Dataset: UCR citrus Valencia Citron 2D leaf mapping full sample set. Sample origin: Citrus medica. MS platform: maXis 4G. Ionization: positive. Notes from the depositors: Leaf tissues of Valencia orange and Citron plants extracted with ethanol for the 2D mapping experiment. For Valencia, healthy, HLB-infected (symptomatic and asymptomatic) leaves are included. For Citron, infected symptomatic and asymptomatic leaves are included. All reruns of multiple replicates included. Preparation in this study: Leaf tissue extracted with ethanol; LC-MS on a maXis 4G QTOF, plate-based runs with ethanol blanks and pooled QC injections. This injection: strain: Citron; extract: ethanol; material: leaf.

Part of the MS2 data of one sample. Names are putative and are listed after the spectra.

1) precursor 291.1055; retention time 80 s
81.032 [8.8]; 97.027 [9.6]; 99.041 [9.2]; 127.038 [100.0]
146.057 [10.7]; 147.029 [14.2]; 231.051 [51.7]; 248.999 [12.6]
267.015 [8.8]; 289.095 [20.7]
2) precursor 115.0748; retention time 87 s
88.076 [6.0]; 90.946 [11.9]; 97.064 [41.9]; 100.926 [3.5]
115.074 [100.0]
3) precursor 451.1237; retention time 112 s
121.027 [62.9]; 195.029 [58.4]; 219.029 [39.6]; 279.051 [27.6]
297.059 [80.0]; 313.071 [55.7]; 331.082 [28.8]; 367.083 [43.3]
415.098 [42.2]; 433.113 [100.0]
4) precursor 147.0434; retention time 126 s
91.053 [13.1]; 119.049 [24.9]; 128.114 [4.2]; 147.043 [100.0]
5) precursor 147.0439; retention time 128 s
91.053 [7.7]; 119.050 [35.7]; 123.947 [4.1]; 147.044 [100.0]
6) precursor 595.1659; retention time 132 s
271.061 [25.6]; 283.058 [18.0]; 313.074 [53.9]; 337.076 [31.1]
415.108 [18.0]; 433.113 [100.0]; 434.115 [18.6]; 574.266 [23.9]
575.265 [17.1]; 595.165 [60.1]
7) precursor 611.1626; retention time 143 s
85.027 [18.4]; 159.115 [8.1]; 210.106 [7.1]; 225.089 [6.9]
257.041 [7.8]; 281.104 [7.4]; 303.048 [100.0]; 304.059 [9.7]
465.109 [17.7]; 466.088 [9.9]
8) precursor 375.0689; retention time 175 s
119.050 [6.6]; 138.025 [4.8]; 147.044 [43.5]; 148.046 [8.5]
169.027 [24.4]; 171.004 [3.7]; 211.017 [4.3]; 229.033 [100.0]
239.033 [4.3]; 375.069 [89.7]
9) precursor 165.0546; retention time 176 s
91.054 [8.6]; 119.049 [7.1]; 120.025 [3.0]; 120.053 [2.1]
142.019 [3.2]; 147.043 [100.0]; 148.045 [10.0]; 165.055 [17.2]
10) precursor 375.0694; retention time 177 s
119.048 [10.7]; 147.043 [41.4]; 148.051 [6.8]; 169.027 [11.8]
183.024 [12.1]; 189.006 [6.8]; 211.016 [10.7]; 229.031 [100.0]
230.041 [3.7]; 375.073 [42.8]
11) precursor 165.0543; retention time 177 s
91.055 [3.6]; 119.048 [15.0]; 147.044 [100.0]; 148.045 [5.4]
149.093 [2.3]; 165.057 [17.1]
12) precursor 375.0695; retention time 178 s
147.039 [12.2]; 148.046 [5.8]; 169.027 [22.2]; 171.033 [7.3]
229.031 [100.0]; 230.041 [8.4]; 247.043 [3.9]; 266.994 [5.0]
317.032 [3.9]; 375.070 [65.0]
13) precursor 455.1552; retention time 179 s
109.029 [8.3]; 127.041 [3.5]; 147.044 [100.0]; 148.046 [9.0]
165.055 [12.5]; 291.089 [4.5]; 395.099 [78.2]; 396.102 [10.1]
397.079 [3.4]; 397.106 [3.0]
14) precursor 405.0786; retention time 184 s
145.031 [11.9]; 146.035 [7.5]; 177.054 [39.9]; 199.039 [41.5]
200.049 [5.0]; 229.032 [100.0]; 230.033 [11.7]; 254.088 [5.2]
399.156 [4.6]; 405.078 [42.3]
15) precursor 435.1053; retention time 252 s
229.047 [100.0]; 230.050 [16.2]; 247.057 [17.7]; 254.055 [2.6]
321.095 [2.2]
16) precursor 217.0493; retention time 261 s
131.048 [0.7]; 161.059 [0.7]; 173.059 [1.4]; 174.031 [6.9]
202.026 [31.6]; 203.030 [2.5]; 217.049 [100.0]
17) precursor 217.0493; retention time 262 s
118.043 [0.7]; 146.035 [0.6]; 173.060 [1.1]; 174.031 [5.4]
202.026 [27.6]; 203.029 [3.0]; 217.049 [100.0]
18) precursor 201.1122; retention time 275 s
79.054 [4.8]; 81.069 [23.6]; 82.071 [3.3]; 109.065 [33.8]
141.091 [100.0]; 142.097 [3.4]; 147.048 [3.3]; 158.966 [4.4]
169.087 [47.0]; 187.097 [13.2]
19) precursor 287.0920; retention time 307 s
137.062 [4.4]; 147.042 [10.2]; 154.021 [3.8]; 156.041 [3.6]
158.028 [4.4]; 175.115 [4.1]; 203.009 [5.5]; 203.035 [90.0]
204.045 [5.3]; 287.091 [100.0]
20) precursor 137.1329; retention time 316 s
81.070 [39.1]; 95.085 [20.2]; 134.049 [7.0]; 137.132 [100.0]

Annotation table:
1 (291.1055): Ion formula C12H19O8+; adduct and structure open. Class: Organooxygen compounds.
Peak assignments: 81.032 C5H5O+; 127.038 C6H7O3+ (loss of C6H12O5); 147.029 C5H7O5+ (loss of C7H12O3); 231.051 C9H11O7+ (loss of C3H8O)
Structure candidates for C12H20O9 [M+H-H2O]+, most likely first: CC(C)OC1OC(COC(=O)CC(=O)O)C(O)C(O)C1O (in silico) 0.18; other 0.82
2 (115.0748): Ion C6H11O2+, likely [M+H]+ of C6H10O2; structure open.
Peak assignments: 97.064 C6H9O+ (loss of H2O); 115.074 C6H11O2+ precursor
Structure candidates for C6H10O2 [M+H]+, most likely first: Gamma-Caprolactone, CCC1CCC(=O)O1 0.27; other 0.73
3 (451.1237): Ion C21H23O11+, likely [M+H]+ of C21H22O11; structure open.
Peak assignments: 121.027 C7H5O2+; 195.029 C9H7O5+; 219.029 C11H7O5+; 279.051 C13H11O7+ (loss of C8H12O4); 297.059 C13H13O8+ (loss of C8H10O3); 313.071 C17H13O6+ (loss of C4H10O5); 331.082 C17H15O7+ (loss of C4H8O4); 367.083 C20H15O7+ (loss of CH8O4); 415.098 C21H19O9+ (loss of 2 H2O); 433.113 C21H21O10+ (loss of H2O)
Structure candidates for C21H22O11 [M+H]+, most likely first: 6C-glucosyl-2-hydroxynaringenin, O=C(CC(=O)c1c(O)cc(O)c(C2OC(CO)C(O)C(O)C2O)c1O)c1ccc(O)cc1 0.41; O=C1CC(O)(c2ccc(O)cc2)Oc2c1c(O)cc(O)c2C1OC(CO)C(O)C(O)C1O 0.08; other 0.51
4 (147.0434): Ion formula C9H7O2+; adduct and structure open.
Peak assignments: 91.053 C7H7+ (loss of C2O2); 119.049 C8H7O+ (loss of CO); 147.043 C9H7O2+ precursor
5 (147.0439): Ion formula C9H7O2+; adduct and structure open.
Peak assignments: 91.053 C7H7+ (loss of C2O2); 119.050 C8H7O+ (loss of CO); 147.044 C9H7O2+ precursor
6 (595.1659): Ion formula C27H31O15+; adduct and structure open.
Peak assignments: 271.061 C15H11O5+; 283.058 C16H11O5+; 313.074 C10H17O11+; 337.076 C12H17O11+; 415.108 C14H23O14+ (loss of C13H8O); 433.113 C21H21O10+ (loss of C6H10O5); 595.165 C27H31O15+ precursor
7 (611.1626): Ion formula C27H31O16+; adduct and structure open.
Peak assignments: 85.027 C4H5O2+; 159.115 C12H15+; 225.089 C15H13O2+; 303.048 C15H11O7+
8 (375.0689): Ion C16H16NaO9+, likely [M+Na]+ of C16H16O9; structure open.
Peak assignments: 119.050 C8H7O+; 147.044 C9H7O2+; 375.069 C16H16NaO9+ precursor
Structure candidates for C16H16O9 [M+Na]+, most likely first: COC(=O)C(CC(=O)O)C(OC(=O)C=Cc1ccc(O)cc1)C(=O)O (in silico) 0.10; COC(=O)CC(C(=O)O)C(OC(=O)C=Cc1ccc(O)cc1)C(=O)O 0.09; other 0.81
9 (165.0546): Ion formula C9H9O3+; adduct and structure open.
Peak assignments: 91.054 C7H7+ (loss of C2H2O3); 119.049 C8H7O+ (loss of CH2O2); 147.043 C9H7O2+ (loss of H2O); 165.055 C9H9O3+ precursor
10 (375.0694): Ion C16H16NaO9+, likely [M+Na]+ of C16H16O9; structure open.
Peak assignments: 119.048 C8H7O+; 147.043 C9H7O2+; 183.024 C6H8NaO5+ (loss of C10H8O4); 229.031 C7H10NaO7+ (loss of C9H6O2)
Structure candidates for C16H16O9 [M+Na]+, most likely first: COC(=O)C(CC(=O)O)C(OC(=O)C=Cc1ccc(O)cc1)C(=O)O (in silico) 0.10; COC(=O)CC(C(=O)O)C(OC(=O)C=Cc1ccc(O)cc1)C(=O)O 0.09; other 0.81
11 (165.0543): Ion formula C9H9O3+; adduct and structure open. May be an in-source fragment.
Peak assignments: 119.048 C8H7O+ (loss of CH2O2); 147.044 C9H7O2+ (loss of H2O)
12 (375.0695): Ion C16H16NaO9+, likely [M+Na]+ of C16H16O9; structure open.
Peak assignments: 229.031 C7H10NaO7+ (loss of C9H6O2); 375.070 C16H16NaO9+ precursor
Structure candidates for C16H16O9 [M+Na]+, most likely first: COC(=O)CC(C(=O)O)C(OC(=O)C=Cc1ccc(O)cc1)C(=O)O 0.14; COC(=O)C(CC(=O)O)C(OC(=O)C=Cc1ccc(O)cc1)C(=O)O (in silico) 0.06; other 0.80
13 (455.1552): Ion C21H27O11+, likely [M+H]+ of C21H26O11; structure open. Class: Cinnamic acids and derivatives.
Peak assignments: 109.029 C6H5O2+; 147.044 C9H7O2+; 165.055 C9H9O3+; 291.089 C8H19O11+ (loss of C13H8); 395.099 C18H19O10+ (loss of C3H8O)
14 (405.0786): Ion C17H18NaO10+, likely [M+Na]+ of C17H18O10; structure open.
Peak assignments: 177.054 C10H9O3+; 199.039 C12H7O3+; 405.078 C17H18NaO10+ precursor
Structure candidates for C17H18O10 [M+Na]+, most likely first: COC(=O)C(O)C1OC(=O)C(O)C1OC(=O)C=Cc1ccc(O)c(OC)c1 0.21; COC(=O)C(CC(=O)O)C(OC(=O)C=Cc1ccc(O)c(OC)c1)C(=O)O (in silico) 0.09; COC(=O)C(OC(=O)C=Cc1ccc(O)c(OC)c1)C(CC(=O)O)C(=O)O (in silico) 0.03; other 0.67
15 (435.1053): Ion formula C22H20NaO8+; adduct and structure open.
16 (217.0493): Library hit: Bergapten; C12H8O4; [M+H]+; c1cc(=O)oc2cc3occc3c(OC)c12. Alternative with the same formula: Isobergaptene (COc1cc2occc2c2oc(=O)ccc12).
Peak assignments: 131.048 C9H7O+ (loss of C3H2O3); 161.059 C10H9O2+ (loss of C2O2); 173.059 C11H9O2+ (loss of CO2); 217.049 C12H9O4+ precursor
17 (217.0493): Ion formula C12H9O4+; adduct and structure open.
18 (201.1122): Ion C10H17O4+, likely [M+H]+ of C10H16O4; structure open.
Peak assignments: 79.054 C6H7+ (loss of C4H10O4); 81.069 C6H9+ (loss of C4H8O4); 109.065 C7H9O+ (loss of C3H8O3); 141.091 C8H13O2+ (loss of C2H4O2); 187.097 C9H15O4+ (loss of CH2)
Structure candidates for C10H16O4 [M+H]+, most likely first: dimethyl cyclohexanedicarboxylate, COC(=O)C1CCC(C(=O)OC)CC1 0.21; dimethyl cyclohexane-1,1-dicarboxylate, COC(=O)C1(C(=O)OC)CCCCC1 0.08; dimethyl (1R,2R)-cyclohexane-1,2-dicarboxylate, COC(=O)C1CCCCC1C(=O)OC 0.04; dimethyl 3-methylcyclopentane-1,1-dicarboxylate, COC(=O)C1(C(=O)OC)CCC(C)C1 0.04; other 0.63
19 (287.0920): Ion C16H15O5+, likely [M+H]+ of C16H14O5; structure open.
Peak assignments: 203.035 C11H7O4+ (loss of C5H8O); 287.091 C16H15O5+ precursor
20 (137.1329): Ion formula C10H17+; adduct and structure open.
Peak assignments: 81.070 C6H9+ (loss of C4H8); 95.085 C7H11+ (loss of C3H6); 137.132 C10H17+ precursor
